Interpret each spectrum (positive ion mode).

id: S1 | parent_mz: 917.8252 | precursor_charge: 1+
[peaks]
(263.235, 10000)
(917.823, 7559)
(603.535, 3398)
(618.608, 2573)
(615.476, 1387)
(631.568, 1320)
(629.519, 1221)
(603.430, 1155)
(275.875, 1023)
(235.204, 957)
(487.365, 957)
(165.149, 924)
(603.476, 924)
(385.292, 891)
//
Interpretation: Ion formula C57H109N2O6+; adduct and structure open. This ion alone may not settle the call. It comes off at 555 s. Energy setting: 20.

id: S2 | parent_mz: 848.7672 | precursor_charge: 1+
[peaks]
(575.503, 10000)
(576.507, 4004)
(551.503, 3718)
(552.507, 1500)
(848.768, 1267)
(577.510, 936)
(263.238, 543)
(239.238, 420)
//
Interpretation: Fragment formulas: 575.503 C37H67O4+, 551.503 C35H67O4+, 263.238 C18H31O+, 239.238 C16H31O+. Lipid: TG 50:2 (C53H98O6, [M+NH4]+). It comes off at 527 s. Energy setting: 20.

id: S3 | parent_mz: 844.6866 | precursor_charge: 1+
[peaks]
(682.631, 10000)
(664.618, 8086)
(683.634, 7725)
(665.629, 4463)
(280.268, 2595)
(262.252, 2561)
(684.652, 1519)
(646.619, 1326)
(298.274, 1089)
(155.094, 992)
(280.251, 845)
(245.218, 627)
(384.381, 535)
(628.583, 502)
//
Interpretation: Ion C48H94NO10+, likely [M+H]+ of C48H93NO10; structure open. It comes off at 328 s. Energy setting: 20.

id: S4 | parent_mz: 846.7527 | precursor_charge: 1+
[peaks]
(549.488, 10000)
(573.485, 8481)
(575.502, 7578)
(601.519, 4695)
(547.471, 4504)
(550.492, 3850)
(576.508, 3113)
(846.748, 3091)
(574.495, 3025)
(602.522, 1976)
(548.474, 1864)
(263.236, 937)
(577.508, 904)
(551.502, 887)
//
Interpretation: Main product ions: 601.519 C39H69O4+, 575.502 C37H67O4+, 573.485 C37H65O4+, 549.488 C35H65O4+. [M+NH4]+ of TG 50:3, C53H96O6 (rule-based lipid annotation). It comes off at 503 s. Energy setting: 20.

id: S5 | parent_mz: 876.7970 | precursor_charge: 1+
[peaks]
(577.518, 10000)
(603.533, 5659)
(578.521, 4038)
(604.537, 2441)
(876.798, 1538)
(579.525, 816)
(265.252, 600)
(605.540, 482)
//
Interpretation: Lipid: TG 52:2 (C55H102O6, [M+NH4]+). It comes off at 552 s. Energy setting: 20.

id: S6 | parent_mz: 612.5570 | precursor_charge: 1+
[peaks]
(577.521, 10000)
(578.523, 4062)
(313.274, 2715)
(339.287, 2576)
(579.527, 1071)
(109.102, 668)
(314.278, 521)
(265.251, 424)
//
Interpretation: Assigned ions: 577.521 C37H69O4+, 339.287 C21H39O3+, 313.274 C19H37O3+, 265.251 C18H33O+, 109.102 C8H13+. [M+NH4]+ of DG 16:0_18:1, C37H70O5 (rule-based lipid annotation). It comes off at 340 s. Energy setting: 20.

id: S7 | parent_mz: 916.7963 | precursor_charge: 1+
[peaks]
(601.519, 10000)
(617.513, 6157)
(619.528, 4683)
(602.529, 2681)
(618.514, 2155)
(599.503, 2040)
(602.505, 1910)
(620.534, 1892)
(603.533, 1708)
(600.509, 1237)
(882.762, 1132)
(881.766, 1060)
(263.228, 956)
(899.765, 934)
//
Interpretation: Ion formula C57H106NO7+; adduct and structure open. It comes off at 463 s. Energy setting: 20.

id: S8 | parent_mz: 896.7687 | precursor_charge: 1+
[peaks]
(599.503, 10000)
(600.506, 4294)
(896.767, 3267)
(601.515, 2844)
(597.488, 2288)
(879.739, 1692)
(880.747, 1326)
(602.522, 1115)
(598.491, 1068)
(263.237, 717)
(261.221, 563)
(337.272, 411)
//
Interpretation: Main product ions: 601.515 C39H69O4+, 599.503 C39H67O4+, 597.488 C39H65O4+. Lipid: TG 54:6 (C57H98O6, [M+NH4]+). It comes off at 495 s. Energy setting: 20.

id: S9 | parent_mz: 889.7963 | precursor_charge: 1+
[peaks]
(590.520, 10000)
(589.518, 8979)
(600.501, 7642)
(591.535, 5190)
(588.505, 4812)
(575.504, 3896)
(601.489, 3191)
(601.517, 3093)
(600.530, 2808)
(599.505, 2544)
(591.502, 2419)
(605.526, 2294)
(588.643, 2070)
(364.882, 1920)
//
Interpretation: Ion formula C55H105N2O6+; adduct and structure open. This ion alone may not settle the call. It comes off at 524 s. Energy setting: 20.

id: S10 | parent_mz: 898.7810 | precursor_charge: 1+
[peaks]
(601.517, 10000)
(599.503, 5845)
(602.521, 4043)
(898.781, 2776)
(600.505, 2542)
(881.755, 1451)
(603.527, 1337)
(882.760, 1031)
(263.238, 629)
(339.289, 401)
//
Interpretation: Fragment formulas: 882.760 C56H100NO6+, 881.755 C57H101O6+, 601.517 C39H69O4+, 599.503 C39H67O4+, 339.289 C21H39O3+, 263.238 C18H31O+. triacylglycerol; TG 54:5; C57H100O6; [M+NH4]+. Only the total of carbons and double bonds is known. It comes off at 514 s. Energy setting: 20.

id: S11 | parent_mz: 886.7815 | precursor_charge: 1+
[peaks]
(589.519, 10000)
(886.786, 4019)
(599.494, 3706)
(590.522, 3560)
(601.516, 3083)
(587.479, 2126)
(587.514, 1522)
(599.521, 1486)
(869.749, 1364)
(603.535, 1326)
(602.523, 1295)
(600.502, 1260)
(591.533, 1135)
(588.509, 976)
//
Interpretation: Fragment formulas: 601.516 C39H69O4+, 589.519 C38H69O4+. Ion formula C56H104NO6+; adduct and structure open. It comes off at 523 s. Energy setting: 20.

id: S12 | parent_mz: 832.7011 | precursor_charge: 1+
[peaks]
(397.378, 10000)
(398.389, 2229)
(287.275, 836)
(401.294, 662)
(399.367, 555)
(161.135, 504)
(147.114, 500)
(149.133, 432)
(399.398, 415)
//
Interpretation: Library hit: Sitoindoside I; C51H90O7; [M+NH4]+; C(CCCCC)CCCCCCCCCC(=O)OCC1OC(OC2CCC3(C)C(=CCC4C3CCC3(C)C(C(C)CCC(CC)C(C)C)CCC43)C2)C(O)C(O)C1O. Chain, branch and double-bond positions are not determined. It comes off at 384 s. Energy setting: 20.

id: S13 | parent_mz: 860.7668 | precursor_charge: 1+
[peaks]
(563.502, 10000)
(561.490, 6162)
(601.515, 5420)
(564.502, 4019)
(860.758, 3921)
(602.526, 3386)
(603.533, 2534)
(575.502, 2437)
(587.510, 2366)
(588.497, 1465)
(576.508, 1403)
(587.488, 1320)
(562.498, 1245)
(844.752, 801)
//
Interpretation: Ion formula C54H102NO6+; adduct and structure open. It comes off at 518 s. Energy setting: 20.

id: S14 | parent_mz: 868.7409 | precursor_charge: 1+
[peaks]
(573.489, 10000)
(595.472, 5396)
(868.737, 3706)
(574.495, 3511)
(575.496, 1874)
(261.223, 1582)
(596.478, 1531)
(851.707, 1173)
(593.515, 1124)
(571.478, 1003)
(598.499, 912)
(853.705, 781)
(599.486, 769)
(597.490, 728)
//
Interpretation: [M+NH4]+ of TG 52:6, C55H94O6 (rule-based lipid annotation). It comes off at 475 s. Energy setting: 20.

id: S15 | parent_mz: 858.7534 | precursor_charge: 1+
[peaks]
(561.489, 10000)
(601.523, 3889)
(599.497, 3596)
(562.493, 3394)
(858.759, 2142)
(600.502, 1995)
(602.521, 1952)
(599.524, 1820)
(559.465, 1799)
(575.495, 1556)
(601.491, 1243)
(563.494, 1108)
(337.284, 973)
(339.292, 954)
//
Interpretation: [M+NH4]+ of TG 51:4, C54H96O6 (rule-based lipid annotation). It comes off at 499 s. Energy setting: 20.

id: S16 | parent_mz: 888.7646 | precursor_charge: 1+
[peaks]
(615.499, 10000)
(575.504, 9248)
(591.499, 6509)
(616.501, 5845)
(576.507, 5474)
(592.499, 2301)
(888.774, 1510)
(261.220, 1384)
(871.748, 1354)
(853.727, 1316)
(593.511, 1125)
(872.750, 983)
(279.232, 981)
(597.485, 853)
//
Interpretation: Ion formula C55H102NO7+; adduct and structure open. It comes off at 446 s. Energy setting: 20.

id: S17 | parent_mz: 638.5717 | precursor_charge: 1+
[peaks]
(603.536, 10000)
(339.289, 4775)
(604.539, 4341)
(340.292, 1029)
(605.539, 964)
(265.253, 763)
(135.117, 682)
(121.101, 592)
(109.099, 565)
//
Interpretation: Main product ions: 603.536 C39H71O4+, 339.289 C21H39O3+, 265.253 C18H33O+. Lipid: DG 18:1_18:1 (C39H72O5, [M+NH4]+). It comes off at 346 s. Energy setting: 20.

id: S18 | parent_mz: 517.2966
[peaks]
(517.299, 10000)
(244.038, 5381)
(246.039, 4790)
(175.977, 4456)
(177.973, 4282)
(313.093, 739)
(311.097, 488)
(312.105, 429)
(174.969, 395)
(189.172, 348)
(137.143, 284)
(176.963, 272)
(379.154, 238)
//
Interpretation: Unassigned. It comes off at 366 s. Energy setting: 20.

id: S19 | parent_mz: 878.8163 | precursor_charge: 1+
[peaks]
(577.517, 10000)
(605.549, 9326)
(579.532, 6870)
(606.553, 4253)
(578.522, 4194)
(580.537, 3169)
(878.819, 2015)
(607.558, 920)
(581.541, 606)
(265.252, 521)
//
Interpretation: Level 3: TG 52:1 | C55H104O6 | [M+NH4]+. It comes off at 577 s. Energy setting: 20.

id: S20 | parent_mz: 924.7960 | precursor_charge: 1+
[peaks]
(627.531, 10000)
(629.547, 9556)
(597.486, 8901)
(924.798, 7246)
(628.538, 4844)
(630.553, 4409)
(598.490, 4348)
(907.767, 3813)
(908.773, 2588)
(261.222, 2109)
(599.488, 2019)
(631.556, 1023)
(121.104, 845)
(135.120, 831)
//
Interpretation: Ion formula C59H106NO6+; adduct and structure open. It comes off at 521 s. Energy setting: 20.

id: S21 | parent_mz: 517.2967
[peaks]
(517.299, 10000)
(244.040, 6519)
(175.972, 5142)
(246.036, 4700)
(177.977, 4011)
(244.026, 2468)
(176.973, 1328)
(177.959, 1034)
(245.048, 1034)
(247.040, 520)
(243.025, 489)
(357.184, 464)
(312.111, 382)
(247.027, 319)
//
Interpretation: Not annotated. It comes off at 364 s. Energy setting: 20.

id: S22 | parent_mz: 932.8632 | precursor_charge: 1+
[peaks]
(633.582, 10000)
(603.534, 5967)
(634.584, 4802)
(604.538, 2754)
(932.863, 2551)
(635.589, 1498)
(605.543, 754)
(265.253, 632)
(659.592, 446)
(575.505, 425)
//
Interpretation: Lipid: TG 56:2 (C59H110O6, [M+NH4]+). It comes off at 612 s. Energy setting: 20.

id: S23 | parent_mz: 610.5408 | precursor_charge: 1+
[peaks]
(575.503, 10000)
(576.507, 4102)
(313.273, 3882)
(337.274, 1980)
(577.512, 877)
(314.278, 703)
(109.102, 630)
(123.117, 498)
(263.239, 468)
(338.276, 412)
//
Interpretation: diacylglycerol; DG 16:0_18:2; C37H68O5; [M+NH4]+. Double-bond positions are not determined. It comes off at 319 s. Energy setting: 20.

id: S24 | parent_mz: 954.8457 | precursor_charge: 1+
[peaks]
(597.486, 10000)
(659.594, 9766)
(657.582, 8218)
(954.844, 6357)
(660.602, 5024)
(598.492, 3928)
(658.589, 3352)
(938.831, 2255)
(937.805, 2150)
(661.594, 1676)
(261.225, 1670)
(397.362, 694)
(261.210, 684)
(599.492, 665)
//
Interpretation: Ion formula C61H112NO6+; adduct and structure open. It comes off at 578 s. Energy setting: 20.

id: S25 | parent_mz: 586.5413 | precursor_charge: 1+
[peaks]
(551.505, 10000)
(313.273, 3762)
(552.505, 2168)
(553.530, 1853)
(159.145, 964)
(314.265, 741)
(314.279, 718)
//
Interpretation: Main product ions: 551.505 C35H67O4+, 313.273 C19H37O3+. Head-group and chain ions give diacylglycerol: DG 16:0_16:0, C35H68O5, [M+NH4]+. It comes off at 335 s. Energy setting: 20.

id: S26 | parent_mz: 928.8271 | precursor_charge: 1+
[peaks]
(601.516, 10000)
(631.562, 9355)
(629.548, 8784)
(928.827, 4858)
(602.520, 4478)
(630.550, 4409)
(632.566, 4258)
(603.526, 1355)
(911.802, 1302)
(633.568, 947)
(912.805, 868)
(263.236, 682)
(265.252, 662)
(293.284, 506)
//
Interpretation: Ion formula C59H110NO6+; adduct and structure open. It comes off at 562 s. Energy setting: 20.

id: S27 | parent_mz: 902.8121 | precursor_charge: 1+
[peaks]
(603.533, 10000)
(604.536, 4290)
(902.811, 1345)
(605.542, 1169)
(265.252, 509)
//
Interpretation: Ion formula C57H108NO6+; adduct and structure open. It comes off at 556 s. Energy setting: 20.

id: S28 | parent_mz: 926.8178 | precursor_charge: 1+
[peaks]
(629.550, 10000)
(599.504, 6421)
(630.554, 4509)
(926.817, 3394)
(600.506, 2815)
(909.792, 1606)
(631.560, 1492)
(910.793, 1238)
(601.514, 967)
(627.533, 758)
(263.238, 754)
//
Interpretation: Fragment formulas: 909.792 C59H105O6+, 629.550 C41H73O4+, 599.504 C39H67O4+. Lipid: TG 56:5 (C59H104O6, [M+NH4]+). It comes off at 541 s. Energy setting: 20.

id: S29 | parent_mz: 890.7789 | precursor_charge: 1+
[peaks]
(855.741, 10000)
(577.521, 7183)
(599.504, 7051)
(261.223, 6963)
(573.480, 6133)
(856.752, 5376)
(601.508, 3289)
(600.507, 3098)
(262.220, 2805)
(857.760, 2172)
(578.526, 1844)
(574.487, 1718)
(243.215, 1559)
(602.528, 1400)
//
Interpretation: Ion formula C55H104NO7+; adduct and structure open. It comes off at 431 s. Energy setting: 20.

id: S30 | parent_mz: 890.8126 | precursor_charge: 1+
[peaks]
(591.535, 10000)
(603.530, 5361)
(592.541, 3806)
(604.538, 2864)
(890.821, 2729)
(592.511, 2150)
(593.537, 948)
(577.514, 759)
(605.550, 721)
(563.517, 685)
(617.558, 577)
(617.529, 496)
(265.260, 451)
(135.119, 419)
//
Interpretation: Lipid: TG 53:2 (C56H104O6, [M+NH4]+). It comes off at 566 s. Energy setting: 20.

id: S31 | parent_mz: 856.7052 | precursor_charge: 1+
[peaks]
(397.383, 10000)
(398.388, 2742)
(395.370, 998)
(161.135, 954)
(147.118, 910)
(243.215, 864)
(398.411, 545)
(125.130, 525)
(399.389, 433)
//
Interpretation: Peaks explained: 397.383 C29H49+, 147.118 C11H15+. C53H90O7, [M+NH4]+: *OCC1OC(OC2CCC3(C)C(=CCC4C3CCC3(C)C(C(C)CCC(CC)C(C)C)CCC43)C2)C(O)C(O)C1O with * = one 18:2 acyl chain or an isomer (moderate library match). It comes off at 372 s. Energy setting: 20.

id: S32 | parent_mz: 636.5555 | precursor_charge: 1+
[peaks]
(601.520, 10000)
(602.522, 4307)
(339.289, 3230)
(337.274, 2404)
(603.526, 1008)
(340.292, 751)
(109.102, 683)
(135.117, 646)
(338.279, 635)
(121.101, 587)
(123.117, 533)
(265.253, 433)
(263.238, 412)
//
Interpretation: Fragments: 601.520 C39H69O4+, 339.289 C21H39O3+. Fragments are those of a diacylglycerol. Mass fits DG 18:1_18:2, C39H70O5, as [M+NH4]+. Chain lengths come from the fragments; sn-positions and double-bond positions are open. It comes off at 325 s. Energy setting: 20.

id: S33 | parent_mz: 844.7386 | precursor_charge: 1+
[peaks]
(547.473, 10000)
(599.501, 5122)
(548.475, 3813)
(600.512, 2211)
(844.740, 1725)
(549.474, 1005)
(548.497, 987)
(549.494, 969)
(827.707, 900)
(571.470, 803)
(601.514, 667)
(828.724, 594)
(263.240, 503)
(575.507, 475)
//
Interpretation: Lipid: TG 50:4 (C53H94O6, [M+NH4]+). It comes off at 484 s. Energy setting: 20.

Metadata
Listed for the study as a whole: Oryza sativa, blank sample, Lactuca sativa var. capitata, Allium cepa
Mass spectrometer: Waters Xevo G2 Q-Tof
Sample metadata: tissue: seed; organism: Fagopyrum esculentum
Dataset: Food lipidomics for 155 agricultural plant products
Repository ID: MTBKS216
